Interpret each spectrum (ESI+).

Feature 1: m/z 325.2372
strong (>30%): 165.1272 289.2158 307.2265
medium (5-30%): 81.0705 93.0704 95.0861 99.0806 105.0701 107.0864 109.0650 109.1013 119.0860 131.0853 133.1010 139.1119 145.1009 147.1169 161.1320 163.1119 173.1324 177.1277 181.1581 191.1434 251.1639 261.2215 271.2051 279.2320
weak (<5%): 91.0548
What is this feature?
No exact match. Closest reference: FA 18:2;O ([M+H]+ 297.2424), shifted by +27.9949 (+CO). 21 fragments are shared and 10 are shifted. So [M+H]+ of C19H32O4. The scaffold is a hypothesis. Retention 5.9 min.
Assigned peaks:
- 81.0705 = C6H9+
- 93.0704 = C7H9+
- 95.0861 = C7H11+
- 99.0806 = C6H11O+
- 105.0701 = C8H9+
- 107.0864 = C8H11+
- 109.0650 = C7H9O+
- 109.1013 = C8H13+
- 119.0860 = C9H11+
- 131.0853 = C10H11+
- 133.1010 = C10H13+
- 139.1119 = C9H15O+
- 145.1009 = C11H13+
- 147.1169 = C11H15+
- 161.1320 = C12H17+
- 163.1119 = C11H15O+
- 165.1272 = C11H17O+
- 173.1324 = C13H17+
- 177.1277 = C12H17O+
- 181.1581 = C12H21O+
- 191.1434 = C13H19O+
- 251.1639 = C15H23O3+ (C4H10O lost)
- 261.2215 = C18H29O+ (CH2O2 + H2O lost)
- 279.2320 = C18H31O2+ (CH2O2 lost)
- 289.2158 = C19H29O2+ (2 H2O lost)
- 307.2265 = C19H31O3+ (H2O lost)

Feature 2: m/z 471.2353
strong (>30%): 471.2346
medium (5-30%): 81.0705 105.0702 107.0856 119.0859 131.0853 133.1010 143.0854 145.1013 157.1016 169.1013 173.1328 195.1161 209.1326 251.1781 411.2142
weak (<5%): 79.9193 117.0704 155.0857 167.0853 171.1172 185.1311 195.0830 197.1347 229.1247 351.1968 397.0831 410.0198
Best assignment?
Ion C25H36NaO7+, likely [M+Na]+ of C25H36O7; structure open. (p = 0.97). Retention 5.7 min.
Candidates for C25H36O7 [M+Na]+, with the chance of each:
- CC(=O)OC1CC2=CC(O)C3C4CCC(OC(C)=O)C4(C)CCC3C2(C)C(OC(C)=O)C1: 25%
- CC(=O)OC1CC2=CC(OC(C)=O)C3C4CCC(OC(C)=O)C4(C)CCC3C2(C)C(O)C1: 8%
- CC(=O)OC1CC2C3CC=C4CC(OC(C)=O)C(O)CC4(C)C3C(OC(C)=O)CC2(C)C1: 6%
- none of these: 61%
Assigned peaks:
- 81.0705 = C6H9+
- 105.0702 = C8H9+
- 107.0856 = C8H11+
- 117.0704 = C9H9+
- 119.0859 = C9H11+
- 131.0853 = C10H11+
- 133.1010 = C10H13+
- 143.0854 = C11H11+
- 145.1013 = C11H13+
- 155.0857 = C12H11+
- 157.1016 = C12H13+
- 167.0853 = C13H11+
- 169.1013 = C13H13+
- 171.1172 = C13H15+
- 173.1328 = C13H17+
- 209.1326 = C16H17+
- 351.1968 = C23H27O3+
- 411.2142 = C23H32NaO5+ (C2H4O2 lost)
- 471.2346 = C25H36NaO7+ (precursor)

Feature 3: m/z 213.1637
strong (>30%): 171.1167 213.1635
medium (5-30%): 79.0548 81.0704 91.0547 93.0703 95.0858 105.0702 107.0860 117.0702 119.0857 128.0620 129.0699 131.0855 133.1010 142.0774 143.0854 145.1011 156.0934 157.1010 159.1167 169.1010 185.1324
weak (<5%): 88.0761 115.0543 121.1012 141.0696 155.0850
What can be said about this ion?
Ion formula C16H21+; adduct and structure open. (p = 1.00). Retention 6.8 min.
Assigned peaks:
- 79.0548 = C6H7+
- 81.0704 = C6H9+
- 91.0547 = C7H7+
- 93.0703 = C7H9+
- 95.0858 = C7H11+
- 105.0702 = C8H9+
- 107.0860 = C8H11+
- 115.0543 = C9H7+ (C7H14 lost)
- 117.0702 = C9H9+ (C7H12 lost)
- 119.0857 = C9H11+ (C7H10 lost)
- 121.1012 = C9H13+ (C7H8 lost)
- 128.0620 = C10H8+•
- 129.0699 = C10H9+ (C6H12 lost)
- 131.0855 = C10H11+ (C6H10 lost)
- 133.1010 = C10H13+ (C6H8 lost)
- 141.0696 = C11H9+ (C5H12 lost)
- 142.0774 = C11H10+•
- 143.0854 = C11H11+ (C5H10 lost)
- 145.1011 = C11H13+ (C5H8 lost)
- 155.0850 = C12H11+ (C4H10 lost)
- 156.0934 = C12H12+•
- 157.1010 = C12H13+ (C4H8 lost)
- 159.1167 = C12H15+ (C4H6 lost)
- 169.1010 = C13H13+ (C3H8 lost)
- 171.1167 = C13H15+ (C3H6 lost)
- 185.1324 = C14H17+ (C2H4 lost)
- 213.1635 = C16H21+ (precursor)

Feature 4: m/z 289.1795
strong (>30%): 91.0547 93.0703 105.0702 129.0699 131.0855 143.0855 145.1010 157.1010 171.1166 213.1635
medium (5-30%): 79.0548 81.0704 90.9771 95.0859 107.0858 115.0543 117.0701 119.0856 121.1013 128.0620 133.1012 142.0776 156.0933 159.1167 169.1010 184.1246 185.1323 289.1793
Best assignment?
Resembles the [M+H-2H2O]+ spectrum of cholic acid (CC(CCC(=O)O)C1CCC2C3C(O)CC4CC(O)CCC4(C)C3CC(O)C12C, m/z 373.2737); the precursor differs by -C6H12. (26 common, 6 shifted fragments) Ion formula C18H25O3+. The formula is firmer than the structure. Retention 6.8 min.
Assigned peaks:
- 79.0548 = C6H7+
- 81.0704 = C6H9+
- 91.0547 = C7H7+
- 93.0703 = C7H9+
- 95.0859 = C7H11+
- 105.0702 = C8H9+
- 107.0858 = C8H11+
- 115.0543 = C9H7+
- 117.0701 = C9H9+
- 119.0856 = C9H11+
- 121.1013 = C9H13+
- 128.0620 = C10H8+•
- 129.0699 = C10H9+
- 131.0855 = C10H11+
- 133.1012 = C10H13+
- 143.0855 = C11H11+
- 145.1010 = C11H13+
- 157.1010 = C12H13+
- 159.1167 = C12H15+
- 169.1010 = C13H13+
- 171.1166 = C13H15+
- 185.1323 = C14H17+
- 213.1635 = C16H21+ (C2H4O3 lost)
- 289.1793 = C18H25O3+ (precursor)

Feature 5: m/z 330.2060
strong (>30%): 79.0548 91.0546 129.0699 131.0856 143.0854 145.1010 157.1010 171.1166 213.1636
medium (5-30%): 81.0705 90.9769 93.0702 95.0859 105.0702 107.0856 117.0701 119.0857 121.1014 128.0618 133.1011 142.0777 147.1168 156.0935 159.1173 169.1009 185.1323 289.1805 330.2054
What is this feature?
Ion formula C20H28NO3+; adduct and structure open. (p = 0.92). Retention 6.8 min.
Assigned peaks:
- 79.0548 = C6H7+
- 81.0705 = C6H9+
- 91.0546 = C7H7+
- 93.0702 = C7H9+
- 95.0859 = C7H11+
- 105.0702 = C8H9+
- 107.0856 = C8H11+
- 117.0701 = C9H9+
- 119.0857 = C9H11+
- 121.1014 = C9H13+
- 128.0618 = C10H8+•
- 129.0699 = C10H9+
- 131.0856 = C10H11+
- 133.1011 = C10H13+
- 142.0777 = C11H10+•
- 143.0854 = C11H11+
- 145.1010 = C11H13+
- 147.1168 = C11H15+
- 157.1010 = C12H13+
- 159.1173 = C12H15+
- 169.1009 = C13H13+
- 171.1166 = C13H15+
- 185.1323 = C14H17+
- 213.1636 = C16H21+
- 289.1805 = C18H25O3+ (C2H3N lost)
- 330.2054 = C20H28NO3+ (precursor)

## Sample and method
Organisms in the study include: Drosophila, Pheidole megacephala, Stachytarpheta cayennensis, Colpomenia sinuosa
Acquired on: Q Exactive
Method: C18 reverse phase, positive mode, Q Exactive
Extract: methanol-water (4:1)
Material: insect
Latitude and longitude as deposited: 21.64 N, 158.07 W
Data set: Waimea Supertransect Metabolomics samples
